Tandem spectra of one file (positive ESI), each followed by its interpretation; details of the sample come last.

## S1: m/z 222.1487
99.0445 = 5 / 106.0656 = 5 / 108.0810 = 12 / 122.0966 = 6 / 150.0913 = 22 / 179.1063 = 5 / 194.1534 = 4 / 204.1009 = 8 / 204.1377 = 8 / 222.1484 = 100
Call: The ion is C13H20NO2+. Retention 3.8 min.

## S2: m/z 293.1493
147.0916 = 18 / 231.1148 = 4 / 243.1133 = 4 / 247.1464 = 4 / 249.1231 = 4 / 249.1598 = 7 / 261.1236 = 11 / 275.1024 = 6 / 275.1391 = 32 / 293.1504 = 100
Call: Assigned ions: 275.1391 C15H19N2O3+, 261.1236 C14H17N2O3+, 147.0916 C9H11N2+. The ion is C15H21N2O4+. Retention 3.4 min.

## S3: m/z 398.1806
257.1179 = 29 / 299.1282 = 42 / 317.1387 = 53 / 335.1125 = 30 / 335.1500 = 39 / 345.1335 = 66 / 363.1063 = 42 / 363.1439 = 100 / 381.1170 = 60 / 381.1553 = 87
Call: Unassigned. Retention 3.6 min.

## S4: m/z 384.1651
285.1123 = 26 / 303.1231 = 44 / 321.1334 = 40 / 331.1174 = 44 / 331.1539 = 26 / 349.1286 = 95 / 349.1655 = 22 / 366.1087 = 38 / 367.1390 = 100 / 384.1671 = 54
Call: The ion is C18H26NO8+. Retention 3.6 min.

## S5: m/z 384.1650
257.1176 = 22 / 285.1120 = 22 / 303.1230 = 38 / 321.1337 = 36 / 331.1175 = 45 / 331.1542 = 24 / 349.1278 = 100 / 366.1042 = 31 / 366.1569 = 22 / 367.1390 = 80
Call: Unknown. Retention 3.4 min.

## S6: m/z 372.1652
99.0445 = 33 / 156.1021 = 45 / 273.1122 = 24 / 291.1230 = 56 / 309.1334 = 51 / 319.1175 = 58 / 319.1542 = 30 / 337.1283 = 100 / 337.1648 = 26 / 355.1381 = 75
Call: The ion is C17H26NO8+. Retention 3.7 min.

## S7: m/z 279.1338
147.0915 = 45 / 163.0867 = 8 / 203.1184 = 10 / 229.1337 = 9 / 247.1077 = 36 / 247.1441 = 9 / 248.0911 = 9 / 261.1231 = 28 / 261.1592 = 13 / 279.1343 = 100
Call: Fragment formulas: 247.1077 C13H15N2O3+, 147.0915 C9H11N2+. The ion is C14H19N2O4+. Retention 3.4 min.

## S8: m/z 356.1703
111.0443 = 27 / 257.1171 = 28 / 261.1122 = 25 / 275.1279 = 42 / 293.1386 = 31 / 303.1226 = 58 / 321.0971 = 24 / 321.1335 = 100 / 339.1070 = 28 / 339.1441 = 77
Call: Ion C17H26NO7+, likely [M+NH4]+ of C17H22O7; structure open. Retention 3.8 min.

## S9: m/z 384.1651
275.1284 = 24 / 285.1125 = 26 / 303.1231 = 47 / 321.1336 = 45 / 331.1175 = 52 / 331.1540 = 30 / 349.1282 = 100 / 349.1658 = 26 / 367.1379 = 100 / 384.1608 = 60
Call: Unassigned. Retention 3.7 min.

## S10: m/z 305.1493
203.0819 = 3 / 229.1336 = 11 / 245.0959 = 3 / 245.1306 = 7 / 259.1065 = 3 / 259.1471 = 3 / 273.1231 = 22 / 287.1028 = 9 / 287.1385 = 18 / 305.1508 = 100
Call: The ion is C16H21N2O4+. Retention 3.7 min.

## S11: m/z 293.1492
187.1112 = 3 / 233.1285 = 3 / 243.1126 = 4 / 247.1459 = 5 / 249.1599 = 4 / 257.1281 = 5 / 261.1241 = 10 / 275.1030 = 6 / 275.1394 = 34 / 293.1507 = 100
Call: Fragments: 275.1394 C15H19N2O3+, 261.1241 C14H17N2O3+. The ion is C15H21N2O4+. Retention 3.5 min.

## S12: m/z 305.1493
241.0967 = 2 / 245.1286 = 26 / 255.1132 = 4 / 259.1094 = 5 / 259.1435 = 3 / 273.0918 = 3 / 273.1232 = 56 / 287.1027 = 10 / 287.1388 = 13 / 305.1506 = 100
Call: Peaks explained: 287.1388 C16H19N2O3+, 273.1232 C15H17N2O3+, 255.1132 C15H15N2O2+, 245.1286 C14H17N2O2+. The ion is C16H21N2O4+. Retention 3.5 min.

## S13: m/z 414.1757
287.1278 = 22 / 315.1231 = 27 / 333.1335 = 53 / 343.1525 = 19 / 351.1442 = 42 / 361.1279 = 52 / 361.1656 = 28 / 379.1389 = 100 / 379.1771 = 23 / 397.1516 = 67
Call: Ion C19H28NO9+, likely [M+NH4]+ of C19H24O9; structure open. Retention 3.8 min.

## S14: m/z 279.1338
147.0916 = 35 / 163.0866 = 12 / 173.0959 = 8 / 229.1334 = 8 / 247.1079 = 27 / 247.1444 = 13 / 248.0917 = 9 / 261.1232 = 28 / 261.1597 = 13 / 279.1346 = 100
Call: The ion is C14H19N2O4+. Retention 3.5 min.

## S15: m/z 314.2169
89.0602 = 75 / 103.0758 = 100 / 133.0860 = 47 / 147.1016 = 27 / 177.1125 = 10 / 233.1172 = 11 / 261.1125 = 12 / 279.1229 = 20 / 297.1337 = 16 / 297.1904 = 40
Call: Ion C13H32NO7+, likely [M+NH4]+ of C13H28O7; structure open. Retention 3.6 min.
Possible structures for C13H28O7 [M+NH4]+ (probability): 0.46 hexaethylene glycol monomethyl ether, COCCOCCOCCOCCOCCOCCO; 0.54 other

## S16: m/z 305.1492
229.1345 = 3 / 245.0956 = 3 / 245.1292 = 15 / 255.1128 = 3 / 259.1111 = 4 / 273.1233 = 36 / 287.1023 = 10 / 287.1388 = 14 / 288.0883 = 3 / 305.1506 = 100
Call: The ion is C16H21N2O4+. Retention 3.6 min.

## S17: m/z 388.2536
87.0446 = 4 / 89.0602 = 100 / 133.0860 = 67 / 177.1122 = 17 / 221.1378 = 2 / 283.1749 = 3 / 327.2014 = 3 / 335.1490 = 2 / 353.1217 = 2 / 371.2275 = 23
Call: Fragments: 371.2275 C16H35O9+, 89.0602 C4H9O2+. Best structure, with high confidence: Octaethylene glycol, OCCOCCOCCOCCOCCOCCOCCOCCO (C16H34O9, [M+NH4]+). Class: Organooxygen compounds. Retention 3.6 min.
Possible structures for C16H34O9 [M+NH4]+ (probability): 0.91 Octaethylene glycol, OCCOCCOCCOCCOCCOCCOCCOCCO; 0.09 other

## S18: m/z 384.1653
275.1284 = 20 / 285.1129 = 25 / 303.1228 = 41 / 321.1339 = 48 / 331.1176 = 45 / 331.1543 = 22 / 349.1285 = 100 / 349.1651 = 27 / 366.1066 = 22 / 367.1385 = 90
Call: Ion C18H26NO8+, likely [M+NH4]+ of C18H22O8; structure open. Retention 3.8 min.

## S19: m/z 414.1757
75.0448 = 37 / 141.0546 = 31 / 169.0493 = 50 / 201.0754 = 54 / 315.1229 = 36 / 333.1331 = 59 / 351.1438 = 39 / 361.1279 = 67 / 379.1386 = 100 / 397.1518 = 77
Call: Ion C19H28NO9+, likely [M+NH4]+ of C19H24O9; structure open. Retention 3.6 min.

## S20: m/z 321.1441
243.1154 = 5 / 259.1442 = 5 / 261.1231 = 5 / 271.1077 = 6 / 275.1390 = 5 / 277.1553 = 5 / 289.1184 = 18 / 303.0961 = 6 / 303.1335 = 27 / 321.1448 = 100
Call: Main product ions: 303.1335 C16H19N2O4+, 289.1184 C15H17N2O4+, 275.1390 C15H19N2O3+, 271.1077 C15H15N2O3+. The ion is C16H21N2O5+. Retention 3.4 min.
Possible structures for C16H22N2O6 [M+H-H2O]+ (probability): 0.18 Pyriferine b, C=C1CCC(OC)C(=O)C1=C(O)C1(C)NC(=O)CCC(N)C(=O)O1; 0.82 other

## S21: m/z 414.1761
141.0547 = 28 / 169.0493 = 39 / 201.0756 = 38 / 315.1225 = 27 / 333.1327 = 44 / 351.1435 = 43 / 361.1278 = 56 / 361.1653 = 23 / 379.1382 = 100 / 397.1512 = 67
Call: Ion C19H28NO9+, likely [M+NH4]+ of C19H24O9; structure open. Retention 3.7 min.

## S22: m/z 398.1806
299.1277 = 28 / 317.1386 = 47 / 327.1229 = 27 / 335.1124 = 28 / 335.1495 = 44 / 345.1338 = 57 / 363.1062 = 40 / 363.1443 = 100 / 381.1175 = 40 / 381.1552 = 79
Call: Unassigned. Retention 3.7 min.

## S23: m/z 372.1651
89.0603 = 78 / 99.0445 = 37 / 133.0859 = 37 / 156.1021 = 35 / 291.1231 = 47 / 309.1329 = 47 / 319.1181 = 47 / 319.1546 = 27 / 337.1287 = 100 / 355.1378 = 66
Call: Fragment formulas: 337.1287 C17H21O7+, 319.1181 C17H19O6+, 89.0603 C4H9O2+. The ion is C17H26NO8+. Retention 3.6 min.

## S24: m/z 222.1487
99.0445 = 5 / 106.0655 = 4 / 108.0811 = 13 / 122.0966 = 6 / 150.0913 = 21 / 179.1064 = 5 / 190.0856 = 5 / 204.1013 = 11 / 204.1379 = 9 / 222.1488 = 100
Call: The ion is C13H20NO2+. Retention 3.7 min.

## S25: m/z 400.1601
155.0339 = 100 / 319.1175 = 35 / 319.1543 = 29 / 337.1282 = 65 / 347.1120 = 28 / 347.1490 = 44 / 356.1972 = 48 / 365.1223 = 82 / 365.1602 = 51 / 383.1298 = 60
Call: Ion C18H26NO9+, likely [M+NH4]+ of C18H22O9; structure open. Retention 3.8 min.

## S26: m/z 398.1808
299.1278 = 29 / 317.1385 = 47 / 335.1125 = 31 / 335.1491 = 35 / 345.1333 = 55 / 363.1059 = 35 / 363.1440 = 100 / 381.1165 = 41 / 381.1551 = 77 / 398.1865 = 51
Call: No confident match or formula. Retention 3.9 min.

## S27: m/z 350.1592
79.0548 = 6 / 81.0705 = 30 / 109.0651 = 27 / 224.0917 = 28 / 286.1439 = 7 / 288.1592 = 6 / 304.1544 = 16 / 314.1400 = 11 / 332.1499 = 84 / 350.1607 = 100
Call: The ion is C18H24NO6+. Retention 3.5 min.

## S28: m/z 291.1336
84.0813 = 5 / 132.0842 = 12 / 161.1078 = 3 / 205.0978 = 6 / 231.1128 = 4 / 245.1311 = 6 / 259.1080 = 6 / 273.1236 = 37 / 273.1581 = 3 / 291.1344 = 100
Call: The ion is C15H19N2O4+. Retention 3.7 min.

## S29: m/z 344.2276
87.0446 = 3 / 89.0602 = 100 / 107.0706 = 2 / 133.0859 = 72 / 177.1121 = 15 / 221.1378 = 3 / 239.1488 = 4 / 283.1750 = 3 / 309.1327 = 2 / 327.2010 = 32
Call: Best structure, with high confidence: heptaethylene glycol, OCCOCCOCCOCCOCCOCCOCCO (C14H30O8, [M+NH4]+). Class: Organooxygen compounds. Retention 3.3 min.
Possible structures for C14H30O8 [M+NH4]+ (probability): 0.96 heptaethylene glycol, OCCOCCOCCOCCOCCOCCOCCO; 0.04 other

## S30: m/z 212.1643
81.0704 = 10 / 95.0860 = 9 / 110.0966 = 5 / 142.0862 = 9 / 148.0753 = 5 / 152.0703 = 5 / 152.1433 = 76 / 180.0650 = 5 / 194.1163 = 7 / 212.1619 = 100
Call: Not annotated. Retention 3.4 min.

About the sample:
Source given for the study: environmental samples
MS platform: Q Exactive
Preparation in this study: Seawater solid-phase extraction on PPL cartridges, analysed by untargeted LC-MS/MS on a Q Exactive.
Extract: PPL solid-phase extraction
Material: coastal sea water DOM
Title: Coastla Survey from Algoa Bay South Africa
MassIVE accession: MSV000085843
